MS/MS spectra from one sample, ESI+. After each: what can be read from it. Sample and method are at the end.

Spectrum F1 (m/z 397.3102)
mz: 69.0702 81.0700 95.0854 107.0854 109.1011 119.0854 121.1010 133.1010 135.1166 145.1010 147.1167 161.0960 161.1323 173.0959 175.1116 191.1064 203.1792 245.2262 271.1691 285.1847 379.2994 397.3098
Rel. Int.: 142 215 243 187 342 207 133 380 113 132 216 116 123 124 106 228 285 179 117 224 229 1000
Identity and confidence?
The ion is C27H41O2+. Estimated probability 0.99. Eluted at 4.5 min.
Annotated peaks: 397.3098 = C27H41O2+ precursor; 379.2994 = C27H39O+ (loss of H2O); 285.1847 = C19H25O2+ (loss of C8H16); 271.1691 = C18H23O2+ (loss of C9H18); 245.2262 = C18H29+ (loss of C9H12O2); 203.1792 = C15H23+ (loss of C12H18O2); 191.1064 = C12H15O2+; 175.1116 = C12H15O+; 173.0959 = C12H13O+; 161.1323 = C12H17+; 161.0960 = C11H13O+; 147.1167 = C11H15+; 145.1010 = C11H13+; 119.0854 = C9H11+; 109.1011 = C8H13+; 107.0854 = C8H11+; 95.0854 = C7H11+; 81.0700 = C6H9+; 69.0702 = C5H9+

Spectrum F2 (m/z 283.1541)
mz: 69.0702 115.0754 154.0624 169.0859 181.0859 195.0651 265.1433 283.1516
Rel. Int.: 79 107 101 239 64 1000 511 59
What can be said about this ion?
Ion C15H23O5+, likely [M+H]+ of C15H22O5; structure open. Estimated probability 0.99. Eluted at 4.2 min.
Annotated peaks: 283.1516 = C15H23O5+ precursor; 265.1433 = C15H21O4+ (loss of H2O); 195.0651 = C10H11O4+ (loss of C5H12O); 181.0859 = C10H13O3+ (loss of C5H10O2); 169.0859 = C9H13O3+ (loss of C6H10O2); 154.0624 = C8H10O3+•; 115.0754 = C6H11O2+ (loss of C9H12O3); 69.0702 = C5H9+

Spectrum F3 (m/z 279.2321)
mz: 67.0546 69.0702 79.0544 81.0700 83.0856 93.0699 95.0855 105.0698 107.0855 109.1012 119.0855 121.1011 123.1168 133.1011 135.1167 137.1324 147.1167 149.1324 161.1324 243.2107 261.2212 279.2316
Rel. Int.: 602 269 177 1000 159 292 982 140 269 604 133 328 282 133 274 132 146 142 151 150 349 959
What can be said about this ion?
The ion is C18H31O2+. Class: Fatty Acyls. Estimated probability 1.00. Eluted at 4.4 min.
Annotated peaks: 279.2316 = C18H31O2+ precursor; 261.2212 = C18H29O+ (loss of H2O); 243.2107 = C18H27+ (loss of 2 H2O); 161.1324 = C12H17+ (loss of C6H14O2); 149.1324 = C11H17+ (loss of C7H14O2); 147.1167 = C11H15+ (loss of C7H16O2); 137.1324 = C10H17+ (loss of C8H14O2); 123.1168 = C9H15+ (loss of C9H16O2); 119.0855 = C9H11+ (loss of C9H20O2); 109.1012 = C8H13+ (loss of C10H18O2); 107.0855 = C8H11+ (loss of C10H20O2); 105.0698 = C8H9+ (loss of C10H22O2); 95.0855 = C7H11+ (loss of C11H20O2); 93.0699 = C7H9+ (loss of C11H22O2); 83.0856 = C6H11+ (loss of C12H20O2); 81.0700 = C6H9+ (loss of C12H22O2); 79.0544 = C6H7+; 69.0702 = C5H9+; 67.0546 = C5H7+

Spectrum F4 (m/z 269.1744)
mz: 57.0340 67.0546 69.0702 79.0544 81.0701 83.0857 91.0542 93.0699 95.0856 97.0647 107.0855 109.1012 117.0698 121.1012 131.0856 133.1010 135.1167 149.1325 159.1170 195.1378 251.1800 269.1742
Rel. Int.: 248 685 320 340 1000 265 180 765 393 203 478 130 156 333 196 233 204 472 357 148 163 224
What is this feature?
The ion is C15H25O4+. Estimated probability 1.00. Eluted at 4.2 min.
Annotated peaks: 269.1742 = C15H25O4+ precursor; 195.1378 = C12H19O2+ (loss of C3H6O2); 159.1170 = C12H15+ (loss of C3H10O4); 149.1325 = C11H17+ (loss of C4H8O4); 131.0856 = C10H11+ (loss of C5H14O4); 117.0698 = C9H9+ (loss of C6H16O4); 109.1012 = C8H13+ (loss of C7H12O4); 107.0855 = C8H11+ (loss of C7H14O4); 97.0647 = C6H9O+ (loss of C9H16O3); 95.0856 = C7H11+ (loss of C8H14O4); 93.0699 = C7H9+ (loss of C8H16O4); 91.0542 = C7H7+ (loss of C8H18O4); 83.0857 = C6H11+ (loss of C9H14O4); 81.0701 = C6H9+ (loss of C9H16O4); 79.0544 = C6H7+ (loss of C9H18O4); 69.0702 = C5H9+; 67.0546 = C5H7+; 57.0340 = C3H5O+

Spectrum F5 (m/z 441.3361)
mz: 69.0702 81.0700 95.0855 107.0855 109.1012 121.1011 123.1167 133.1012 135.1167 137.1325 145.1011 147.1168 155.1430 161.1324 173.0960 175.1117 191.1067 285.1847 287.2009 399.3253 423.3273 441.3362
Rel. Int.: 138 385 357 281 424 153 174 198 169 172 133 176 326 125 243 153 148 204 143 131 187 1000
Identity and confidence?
Level 3: related to the [M+H]+ ion of Ergosterol peroxide, CC(C)C(C)C=CC(C)C1CCC2C1(C)CCC1C23C=CC2(CC(O)CCC12C)OO3, with +C (+12.0000 Da). Formula C29H44O3, [M+H]+. The scaffold is a hypothesis. Eluted at 4.5 min.
Annotated peaks: 441.3362 = C29H45O3+ precursor; 191.1067 = C12H15O2+; 175.1117 = C12H15O+; 173.0960 = C12H13O+; 161.1324 = C12H17+; 147.1168 = C11H15+; 145.1011 = C11H13+; 137.1325 = C10H17+; 123.1167 = C9H15+; 109.1012 = C8H13+; 107.0855 = C8H11+; 95.0855 = C7H11+; 81.0700 = C6H9+; 69.0702 = C5H9+

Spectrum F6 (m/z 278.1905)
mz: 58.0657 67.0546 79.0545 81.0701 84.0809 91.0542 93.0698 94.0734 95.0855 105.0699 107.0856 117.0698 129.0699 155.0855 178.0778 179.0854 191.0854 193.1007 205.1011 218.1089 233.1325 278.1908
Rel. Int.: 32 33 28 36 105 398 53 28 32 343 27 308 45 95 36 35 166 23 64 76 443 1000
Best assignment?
[M+H]+ of Amitriptyline (C20H23N); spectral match. CN(C)CCC=C1c2ccccc2CCc2ccccc21. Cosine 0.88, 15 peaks. Eluted at 4.4 min.
Annotated peaks: 278.1908 = C20H24N+ precursor; 233.1325 = C18H17+ (loss of C2H7N); 218.1089 = C17H14+•; 205.1011 = C16H13+ from *C=C1c2ccccc2CCc2ccccc21; 193.1007 = C15H13+ (loss of C5H11N); 191.0854 = C15H11+ (loss of C5H13N); 179.0854 = C14H11+ (loss of C6H13N); 155.0855 = C12H11+ (loss of C8H13N); 129.0699 = C10H9+ (loss of C10H15N); 117.0698 = C9H9+ (loss of C11H15N); 105.0699 = C8H9+ (loss of C12H15N); 91.0542 = C7H7+ benzyl/tropylium; 84.0809 = C5H10N+ (loss of C15H14); 58.0657 = C3H8N+ dimethyliminium

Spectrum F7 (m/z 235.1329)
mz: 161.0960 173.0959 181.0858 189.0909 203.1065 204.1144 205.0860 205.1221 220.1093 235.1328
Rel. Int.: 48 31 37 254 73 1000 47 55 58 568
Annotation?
The ion is C14H19O3+. Estimated probability 1.00. Eluted at 4.5 min.
Annotated peaks: 235.1328 = C14H19O3+ precursor; 205.1221 = C13H17O2+ (loss of CH2O); 205.0860 = C12H13O3+ (loss of C2H6); 204.1144 = C13H16O2+•; 203.1065 = C13H15O2+ (loss of CH4O); 189.0909 = C12H13O2+ (loss of C2H6O); 161.0960 = C11H13O+ (loss of C3H6O2)

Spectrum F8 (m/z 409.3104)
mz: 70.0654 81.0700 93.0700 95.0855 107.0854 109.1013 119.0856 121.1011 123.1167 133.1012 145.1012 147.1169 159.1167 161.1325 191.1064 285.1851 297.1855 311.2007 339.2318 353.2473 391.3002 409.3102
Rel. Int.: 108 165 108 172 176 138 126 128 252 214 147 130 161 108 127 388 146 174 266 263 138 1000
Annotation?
Precursor ion composition C28H41O2+; no structure assigned. Eluted at 4.4 min.
Annotated peaks: 409.3102 = C28H41O2+ precursor; 391.3002 = C28H39O+ (loss of H2O); 353.2473 = C24H33O2+ (loss of C4H8); 339.2318 = C23H31O2+ (loss of C5H10); 311.2007 = C21H27O2+ (loss of C7H14); 297.1855 = C20H25O2+ (loss of C8H16); 285.1851 = C19H25O2+ (loss of C9H16); 191.1064 = C12H15O2+; 161.1325 = C12H17+; 159.1167 = C12H15+; 147.1169 = C11H15+; 145.1012 = C11H13+; 123.1167 = C9H15+; 119.0856 = C9H11+; 109.1013 = C8H13+; 107.0854 = C8H11+; 95.0855 = C7H11+; 93.0700 = C7H9+; 81.0700 = C6H9+

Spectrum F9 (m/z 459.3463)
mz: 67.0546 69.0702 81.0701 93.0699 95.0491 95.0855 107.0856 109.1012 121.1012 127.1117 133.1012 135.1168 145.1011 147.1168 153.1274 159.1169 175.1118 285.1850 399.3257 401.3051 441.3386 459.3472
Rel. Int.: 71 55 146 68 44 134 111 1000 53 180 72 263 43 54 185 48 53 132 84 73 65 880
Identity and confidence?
Ion formula probably C29H47O4+. Estimated probability 0.85. Eluted at 4.5 min.
Annotated peaks: 459.3472 = C29H47O4+ precursor; 401.3051 = C26H41O3+ (loss of C3H6O); 399.3257 = C27H43O2+ (loss of C2H4O2); 285.1850 = C19H25O2+ (loss of C10H22O2); 175.1118 = C12H15O+; 159.1169 = C12H15+; 153.1274 = C10H17O+; 147.1168 = C11H15+; 145.1011 = C11H13+; 127.1117 = C8H15O+; 109.1012 = C8H13+; 107.0856 = C8H11+; 95.0855 = C7H11+; 95.0491 = C6H7O+; 93.0699 = C7H9+; 81.0701 = C6H9+; 69.0702 = C5H9+; 67.0546 = C5H7+

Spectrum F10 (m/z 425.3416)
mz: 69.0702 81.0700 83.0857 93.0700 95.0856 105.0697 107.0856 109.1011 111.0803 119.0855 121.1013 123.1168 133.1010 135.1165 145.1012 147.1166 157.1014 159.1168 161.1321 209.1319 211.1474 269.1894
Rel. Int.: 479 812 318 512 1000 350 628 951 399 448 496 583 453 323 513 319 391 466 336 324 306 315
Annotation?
The ion is C29H45O2+. Estimated probability 0.99. Eluted at 4.4 min.
Annotated peaks: 269.1894 = C19H25O+ (loss of C10H20O); 211.1474 = C16H19+; 209.1319 = C16H17+; 161.1321 = C12H17+; 159.1168 = C12H15+; 157.1014 = C12H13+; 147.1166 = C11H15+; 145.1012 = C11H13+; 123.1168 = C9H15+; 119.0855 = C9H11+; 111.0803 = C7H11O+; 109.1011 = C8H13+; 107.0856 = C8H11+; 105.0697 = C8H9+; 95.0856 = C7H11+; 93.0700 = C7H9+; 83.0857 = C6H11+; 81.0700 = C6H9+; 69.0702 = C5H9+

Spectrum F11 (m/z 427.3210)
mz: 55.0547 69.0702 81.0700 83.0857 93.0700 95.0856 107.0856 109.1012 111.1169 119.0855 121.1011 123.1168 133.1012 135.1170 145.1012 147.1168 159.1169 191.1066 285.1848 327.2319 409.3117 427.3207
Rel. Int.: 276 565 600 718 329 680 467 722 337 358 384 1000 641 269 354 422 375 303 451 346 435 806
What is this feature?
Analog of Ergosterol peroxide (CC(C)C(C)C=CC(C)C1CCC2C1(C)CCC1C23C=CC2(CC(O)CCC12C)OO3); mass difference -2.0157, -H2. So [M+H]+ of C28H42O3. The scaffold is a hypothesis. Eluted at 4.6 min.
Annotated peaks: 427.3207 = C28H43O3+ precursor; 191.1066 = C12H15O2+; 159.1169 = C12H15+; 147.1168 = C11H15+; 145.1012 = C11H13+; 123.1168 = C9H15+; 119.0855 = C9H11+; 109.1012 = C8H13+; 107.0856 = C8H11+; 95.0856 = C7H11+; 93.0700 = C7H9+; 83.0857 = C6H11+; 81.0700 = C6H9+; 69.0702 = C5H9+; 55.0547 = C4H7+

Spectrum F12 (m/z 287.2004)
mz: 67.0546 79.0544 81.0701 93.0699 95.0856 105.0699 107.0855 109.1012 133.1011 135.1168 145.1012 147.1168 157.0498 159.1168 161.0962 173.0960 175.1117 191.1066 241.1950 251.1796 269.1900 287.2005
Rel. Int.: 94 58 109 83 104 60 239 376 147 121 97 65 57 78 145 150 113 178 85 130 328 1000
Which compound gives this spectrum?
The ion is C19H27O2+. Estimated probability 1.00. Eluted at 4.5 min.
Annotated peaks: 287.2005 = C19H27O2+ precursor; 269.1900 = C19H25O+ (loss of H2O); 251.1796 = C19H23+ (loss of 2 H2O); 241.1950 = C18H25+ (loss of CH2O2); 191.1066 = C12H15O2+ (loss of C7H12); 175.1117 = C12H15O+ (loss of C7H12O); 173.0960 = C12H13O+ (loss of C7H14O); 161.0962 = C11H13O+ (loss of C8H14O); 159.1168 = C12H15+ (loss of C7H12O2); 147.1168 = C11H15+ (loss of C8H12O2); 145.1012 = C11H13+ (loss of C8H14O2); 109.1012 = C8H13+ (loss of C11H14O2); 107.0855 = C8H11+ (loss of C11H16O2); 105.0699 = C8H9+ (loss of C11H18O2); 95.0856 = C7H11+ (loss of C12H16O2); 93.0699 = C7H9+ (loss of C12H18O2); 81.0701 = C6H9+; 79.0544 = C6H7+; 67.0546 = C5H7+

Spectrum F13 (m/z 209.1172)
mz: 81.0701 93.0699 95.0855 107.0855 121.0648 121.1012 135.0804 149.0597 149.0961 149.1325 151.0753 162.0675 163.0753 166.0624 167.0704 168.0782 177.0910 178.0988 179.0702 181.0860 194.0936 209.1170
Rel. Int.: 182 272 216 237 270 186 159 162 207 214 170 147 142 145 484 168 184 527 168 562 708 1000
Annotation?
The ion is C12H17O3+. Estimated probability 1.00. Eluted at 4.5 min.
Annotated peaks: 209.1170 = C12H17O3+ precursor; 194.0936 = C11H14O3+•; 181.0860 = C10H13O3+ (loss of C2H4); 179.0702 = C10H11O3+ (loss of C2H6); 178.0988 = C11H14O2+•; 177.0910 = C11H13O2+ (loss of CH4O); 168.0782 = C9H12O3+•; 167.0704 = C9H11O3+ (loss of C3H6); 166.0624 = C9H10O3+•; 163.0753 = C10H11O2+ (loss of C2H6O); 162.0675 = C10H10O2+•; 151.0753 = C9H11O2+ (loss of C3H6O); 149.0961 = C10H13O+ (loss of C2H4O2); 149.0597 = C9H9O2+ (loss of C3H8O); 135.0804 = C9H11O+ (loss of C3H6O2); 121.0648 = C8H9O+ (loss of C4H8O2); 107.0855 = C8H11+ (loss of C4H6O3); 95.0855 = C7H11+ (loss of C5H6O3); 93.0699 = C7H9+ (loss of C5H8O3); 81.0701 = C6H9+ (loss of C6H8O3)

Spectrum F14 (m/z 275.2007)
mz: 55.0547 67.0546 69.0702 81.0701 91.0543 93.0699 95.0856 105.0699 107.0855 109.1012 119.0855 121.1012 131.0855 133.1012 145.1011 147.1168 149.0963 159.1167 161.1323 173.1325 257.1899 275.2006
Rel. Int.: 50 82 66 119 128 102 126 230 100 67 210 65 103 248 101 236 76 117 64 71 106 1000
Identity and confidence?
The ion is C18H27O2+. Estimated probability 1.00. Eluted at 4.3 min.
Annotated peaks: 275.2006 = C18H27O2+ precursor; 257.1899 = C18H25O+ (loss of H2O); 173.1325 = C13H17+ (loss of C5H10O2); 161.1323 = C12H17+ (loss of C6H10O2); 159.1167 = C12H15+ (loss of C6H12O2); 149.0963 = C10H13O+ (loss of C8H14O); 147.1168 = C11H15+ (loss of C7H12O2); 145.1011 = C11H13+ (loss of C7H14O2); 131.0855 = C10H11+ (loss of C8H16O2); 119.0855 = C9H11+ (loss of C9H16O2); 109.1012 = C8H13+ (loss of C10H14O2); 107.0855 = C8H11+ (loss of C10H16O2); 105.0699 = C8H9+ (loss of C10H18O2); 95.0856 = C7H11+ (loss of C11H16O2); 93.0699 = C7H9+ (loss of C11H18O2); 91.0543 = C7H7+ (loss of C11H20O2); 81.0701 = C6H9+ (loss of C12H18O2); 69.0702 = C5H9+; 67.0546 = C5H7+; 55.0547 = C4H7+

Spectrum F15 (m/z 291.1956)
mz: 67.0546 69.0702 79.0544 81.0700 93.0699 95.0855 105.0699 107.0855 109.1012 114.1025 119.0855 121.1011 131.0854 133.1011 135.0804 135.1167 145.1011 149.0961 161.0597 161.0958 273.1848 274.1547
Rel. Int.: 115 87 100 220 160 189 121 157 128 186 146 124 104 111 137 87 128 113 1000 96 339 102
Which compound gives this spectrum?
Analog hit: FA 18:2;O3 | [M+H-2H2O]+ | delta -2.0157 | -H2. That gives C18H27O3+. The link is tentative. Eluted at 4.3 min.
Annotated peaks: 273.1848 = C18H25O2+ (loss of H2O); 161.0958 = C11H13O+ (loss of C7H14O2); 149.0961 = C10H13O+ (loss of C8H14O2); 145.1011 = C11H13+ (loss of C7H14O3); 135.0804 = C9H11O+ (loss of C9H16O2); 131.0854 = C10H11+ (loss of C8H16O3); 119.0855 = C9H11+ (loss of C9H16O3); 109.1012 = C8H13+ (loss of C10H14O3); 107.0855 = C8H11+ (loss of C10H16O3); 105.0699 = C8H9+ (loss of C10H18O3); 95.0855 = C7H11+ (loss of C11H16O3); 93.0699 = C7H9+ (loss of C11H18O3); 81.0700 = C6H9+; 79.0544 = C6H7+; 69.0702 = C5H9+; 67.0546 = C5H7+

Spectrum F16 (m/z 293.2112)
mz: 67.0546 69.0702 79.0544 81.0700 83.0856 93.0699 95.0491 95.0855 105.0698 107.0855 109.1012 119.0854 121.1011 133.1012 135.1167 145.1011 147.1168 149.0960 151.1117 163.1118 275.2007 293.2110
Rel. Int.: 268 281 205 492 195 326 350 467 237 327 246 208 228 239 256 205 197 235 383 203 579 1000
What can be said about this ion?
The ion is C18H29O3+. Estimated probability 1.00. Eluted at 4.3 min.
Annotated peaks: 293.2110 = C18H29O3+ precursor; 275.2007 = C18H27O2+ (loss of H2O); 163.1118 = C11H15O+ (loss of C7H14O2); 151.1117 = C10H15O+ (loss of C8H14O2); 149.0960 = C10H13O+ (loss of C8H16O2); 147.1168 = C11H15+ (loss of C7H14O3); 145.1011 = C11H13+ (loss of C7H16O3); 119.0854 = C9H11+ (loss of C9H18O3); 109.1012 = C8H13+ (loss of C10H16O3); 107.0855 = C8H11+ (loss of C10H18O3); 105.0698 = C8H9+ (loss of C10H20O3); 95.0855 = C7H11+ (loss of C11H18O3); 95.0491 = C6H7O+ (loss of C12H22O2); 93.0699 = C7H9+; 83.0856 = C6H11+; 81.0700 = C6H9+; 79.0544 = C6H7+; 69.0702 = C5H9+; 67.0546 = C5H7+

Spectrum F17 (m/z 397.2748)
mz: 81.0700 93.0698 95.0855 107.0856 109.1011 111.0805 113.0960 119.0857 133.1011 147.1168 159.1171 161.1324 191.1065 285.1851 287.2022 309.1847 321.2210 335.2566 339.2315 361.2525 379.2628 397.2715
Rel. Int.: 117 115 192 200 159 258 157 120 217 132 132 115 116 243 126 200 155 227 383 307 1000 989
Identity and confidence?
Ion formula probably C26H37O3+. Estimated probability 0.53. Eluted at 4.6 min.
Annotated peaks: 397.2715 = C26H37O3+ precursor; 379.2628 = C26H35O2+ (loss of H2O); 361.2525 = C26H33O+ (loss of 2 H2O); 339.2315 = C23H31O2+ (loss of C3H6O); 321.2210 = C23H29O+ (loss of C3H8O2); 309.1847 = C21H25O2+ (loss of C5H12O); 285.1851 = C19H25O2+ (loss of C7H12O); 191.1065 = C12H15O2+; 161.1324 = C12H17+; 159.1171 = C12H15+; 147.1168 = C11H15+; 119.0857 = C9H11+; 113.0960 = C7H13O+; 111.0805 = C7H11O+; 109.1011 = C8H13+; 107.0856 = C8H11+; 95.0855 = C7H11+; 93.0698 = C7H9+; 81.0700 = C6H9+

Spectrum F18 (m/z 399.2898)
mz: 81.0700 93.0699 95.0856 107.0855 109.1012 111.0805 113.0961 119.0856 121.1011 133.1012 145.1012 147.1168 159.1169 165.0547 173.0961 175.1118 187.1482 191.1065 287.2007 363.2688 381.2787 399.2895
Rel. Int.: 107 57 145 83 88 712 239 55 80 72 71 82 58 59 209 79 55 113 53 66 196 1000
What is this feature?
The ion is C26H39O3+. Estimated probability 0.99. Eluted at 4.4 min.
Annotated peaks: 399.2895 = C26H39O3+ precursor; 381.2787 = C26H37O2+ (loss of H2O); 363.2688 = C26H35O+ (loss of 2 H2O); 287.2007 = C19H27O2+ (loss of C7H12O); 191.1065 = C12H15O2+; 187.1482 = C14H19+; 175.1118 = C12H15O+; 173.0961 = C12H13O+; 165.0547 = C9H9O3+; 159.1169 = C12H15+; 147.1168 = C11H15+; 145.1012 = C11H13+; 119.0856 = C9H11+; 113.0961 = C7H13O+; 111.0805 = C7H11O+; 109.1012 = C8H13+; 107.0855 = C8H11+; 95.0856 = C7H11+; 93.0699 = C7H9+; 81.0700 = C6H9+

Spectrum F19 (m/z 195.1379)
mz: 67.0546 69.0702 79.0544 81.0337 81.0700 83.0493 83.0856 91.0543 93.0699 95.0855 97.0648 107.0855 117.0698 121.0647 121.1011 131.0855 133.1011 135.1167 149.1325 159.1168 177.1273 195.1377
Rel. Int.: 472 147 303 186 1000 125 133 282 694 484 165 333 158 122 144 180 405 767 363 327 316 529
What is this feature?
The ion is C12H19O2+. Estimated probability 1.00. Eluted at 4.4 min.
Annotated peaks: 195.1377 = C12H19O2+ precursor; 177.1273 = C12H17O+ (loss of H2O); 159.1168 = C12H15+ (loss of 2 H2O); 149.1325 = C11H17+ (loss of CH2O2); 131.0855 = C10H11+ (loss of C2H8O2); 121.0647 = C8H9O+ (loss of C4H10O); 117.0698 = C9H9+ (loss of C3H10O2); 107.0855 = C8H11+ (loss of C4H8O2); 97.0648 = C6H9O+ (loss of C6H10O); 95.0855 = C7H11+ (loss of C5H8O2); 93.0699 = C7H9+ (loss of C5H10O2); 91.0543 = C7H7+ (loss of C5H12O2); 83.0856 = C6H11+ (loss of C6H8O2); 83.0493 = C5H7O+ (loss of C7H12O); 81.0700 = C6H9+ (loss of C6H10O2); 81.0337 = C5H5O+ (loss of C7H14O); 79.0544 = C6H7+ (loss of C6H12O2); 69.0702 = C5H9+ (loss of C7H10O2); 67.0546 = C5H7+ (loss of C7H12O2)

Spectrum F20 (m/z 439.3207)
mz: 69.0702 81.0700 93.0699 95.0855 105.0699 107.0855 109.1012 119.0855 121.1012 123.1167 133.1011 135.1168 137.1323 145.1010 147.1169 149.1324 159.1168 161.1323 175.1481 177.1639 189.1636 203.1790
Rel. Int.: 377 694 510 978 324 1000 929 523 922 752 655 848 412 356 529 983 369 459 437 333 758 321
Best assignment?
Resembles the [M+H]+ spectrum of a known compound (CC(=CCCC(C)C1CCC2(C)C3=CCC4C(C)(C)C(=O)CCC4(C)C3CCC12C)C(=O)O, m/z 455.3520); the precursor differs by -CH4. That gives C29H42O3 ([M+H]+). Treat the relationship as a lead only. Eluted at 4.5 min.
Annotated peaks: 203.1790 = C15H23+; 189.1636 = C14H21+; 175.1481 = C13H19+; 161.1323 = C12H17+; 159.1168 = C12H15+; 149.1324 = C11H17+; 147.1169 = C11H15+; 145.1010 = C11H13+; 137.1323 = C10H17+; 123.1167 = C9H15+; 119.0855 = C9H11+; 109.1012 = C8H13+; 107.0855 = C8H11+; 105.0699 = C8H9+; 95.0855 = C7H11+; 93.0699 = C7H9+; 81.0700 = C6H9+; 69.0702 = C5H9+

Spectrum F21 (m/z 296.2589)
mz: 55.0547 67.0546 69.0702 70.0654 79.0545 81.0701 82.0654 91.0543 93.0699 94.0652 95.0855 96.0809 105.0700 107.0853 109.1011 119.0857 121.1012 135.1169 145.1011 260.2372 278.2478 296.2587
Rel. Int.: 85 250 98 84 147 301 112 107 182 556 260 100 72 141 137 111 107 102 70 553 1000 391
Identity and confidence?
The ion is C18H34NO2+. Estimated probability 0.99. Eluted at 4.2 min.
Annotated peaks: 296.2587 = C18H34NO2+ precursor; 278.2478 = C18H32NO+ (loss of H2O); 260.2372 = C18H30N+ (loss of 2 H2O); 145.1011 = C11H13+ (loss of C7H21NO2); 119.0857 = C9H11+ (loss of C9H23NO2); 109.1011 = C8H13+ (loss of C10H21NO2); 107.0853 = C8H11+ (loss of C10H23NO2); 105.0700 = C8H9+ (loss of C10H25NO2); 96.0809 = C6H10N+; 95.0855 = C7H11+; 94.0652 = C6H8N+; 93.0699 = C7H9+; 91.0543 = C7H7+; 82.0654 = C5H8N+; 81.0701 = C6H9+; 79.0545 = C6H7+; 70.0654 = C4H8N+; 69.0702 = C5H9+; 67.0546 = C5H7+; 55.0547 = C4H7+

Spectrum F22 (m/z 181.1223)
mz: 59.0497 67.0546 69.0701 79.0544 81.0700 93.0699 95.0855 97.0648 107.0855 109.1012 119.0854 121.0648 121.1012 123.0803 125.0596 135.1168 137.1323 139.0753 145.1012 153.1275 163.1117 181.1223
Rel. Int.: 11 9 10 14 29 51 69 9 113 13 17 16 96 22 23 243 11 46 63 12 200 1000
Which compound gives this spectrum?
Putatively Dihydroactinidiolide (C11H16O2, [M+H]+): CC1(C)CCCC2(C)OC(=O)C=C12. Eluted at 4.5 min.
Annotated peaks: 181.1223 = C11H17O2+ precursor; 163.1117 = C11H15O+ (loss of H2O); 153.1275 = C10H17O+ (loss of CO); 145.1012 = C11H13+ (loss of 2 H2O); 139.0753 = C8H11O2+ (loss of C3H6); 137.1323 = C10H17+ (loss of CO2); 125.0596 = C7H9O2+ (loss of C4H8); 123.0803 = C8H11O+ (loss of C3H6O); 121.0648 = C8H9O+ (loss of C3H8O); 119.0854 = C9H11+ (loss of C2H6O2); 109.1012 = C8H13+ (loss of C3H4O2); 107.0855 = C8H11+ (loss of C3H6O2); 97.0648 = C6H9O+ (loss of C5H8O); 95.0855 = C7H11+ (loss of C4H6O2); 93.0699 = C7H9+ (loss of C4H8O2); 81.0700 = C6H9+ (loss of C5H8O2); 79.0544 = C6H7+ (loss of C5H10O2); 69.0701 = C5H9+ (loss of C6H8O2); 67.0546 = C5H7+ (loss of C6H10O2); 59.0497 = C3H7O+ (loss of C8H10O)

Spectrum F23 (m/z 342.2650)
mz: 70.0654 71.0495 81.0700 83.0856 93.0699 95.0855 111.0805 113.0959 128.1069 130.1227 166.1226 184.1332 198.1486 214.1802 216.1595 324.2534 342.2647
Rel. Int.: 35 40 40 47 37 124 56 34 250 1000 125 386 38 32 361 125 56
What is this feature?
The ion is C19H36NO4+. Estimated probability 1.00. Eluted at 4.5 min.
Annotated peaks: 342.2647 = C19H36NO4+ precursor; 324.2534 = C19H34NO3+ (loss of H2O); 216.1595 = C11H22NO3+ (loss of C8H14O); 184.1332 = C10H18NO2+ (loss of C9H18O2); 166.1226 = C10H16NO+ (loss of C9H20O3); 130.1227 = C7H16NO+; 128.1069 = C7H14NO+; 111.0805 = C7H11O+; 95.0855 = C7H11+; 83.0856 = C6H11+

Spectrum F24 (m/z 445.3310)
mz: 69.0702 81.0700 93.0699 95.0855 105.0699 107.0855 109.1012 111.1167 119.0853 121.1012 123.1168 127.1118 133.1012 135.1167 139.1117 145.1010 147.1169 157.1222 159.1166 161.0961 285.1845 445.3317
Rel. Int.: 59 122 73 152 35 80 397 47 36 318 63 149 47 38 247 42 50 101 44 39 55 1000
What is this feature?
The ion is C28H45O4+. Estimated probability 0.94. Eluted at 4.3 min.
Annotated peaks: 445.3317 = C28H45O4+ precursor; 285.1845 = C19H25O2+ (loss of C9H20O2); 161.0961 = C11H13O+; 159.1166 = C12H15+; 157.1222 = C9H17O2+; 147.1169 = C11H15+; 145.1010 = C11H13+; 139.1117 = C9H15O+; 127.1118 = C8H15O+; 123.1168 = C9H15+; 119.0853 = C9H11+; 111.1167 = C8H15+; 109.1012 = C8H13+; 107.0855 = C8H11+; 105.0699 = C8H9+; 95.0855 = C7H11+; 93.0699 = C7H9+; 81.0700 = C6H9+; 69.0702 = C5H9+

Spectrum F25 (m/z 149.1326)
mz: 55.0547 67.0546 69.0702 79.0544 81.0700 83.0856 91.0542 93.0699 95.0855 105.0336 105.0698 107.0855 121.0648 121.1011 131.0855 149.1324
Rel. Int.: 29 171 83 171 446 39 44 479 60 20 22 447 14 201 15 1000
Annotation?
The ion is C11H17+. Estimated probability 1.00. Eluted at 4.4 min.
Annotated peaks: 149.1324 = C11H17+ precursor; 107.0855 = C8H11+ (loss of C3H6); 105.0698 = C8H9+ (loss of C3H8); 95.0855 = C7H11+ (loss of C4H6); 93.0699 = C7H9+ (loss of C4H8); 91.0542 = C7H7+ (loss of C4H10); 83.0856 = C6H11+ (loss of C5H6); 81.0700 = C6H9+ (loss of C5H8); 79.0544 = C6H7+ (loss of C5H10); 69.0702 = C5H9+ (loss of C6H8); 67.0546 = C5H7+ (loss of C6H10); 55.0547 = C4H7+ (loss of C7H10)

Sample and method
Source given for the study: environmental samples
MS platform: Q Exactive
Method: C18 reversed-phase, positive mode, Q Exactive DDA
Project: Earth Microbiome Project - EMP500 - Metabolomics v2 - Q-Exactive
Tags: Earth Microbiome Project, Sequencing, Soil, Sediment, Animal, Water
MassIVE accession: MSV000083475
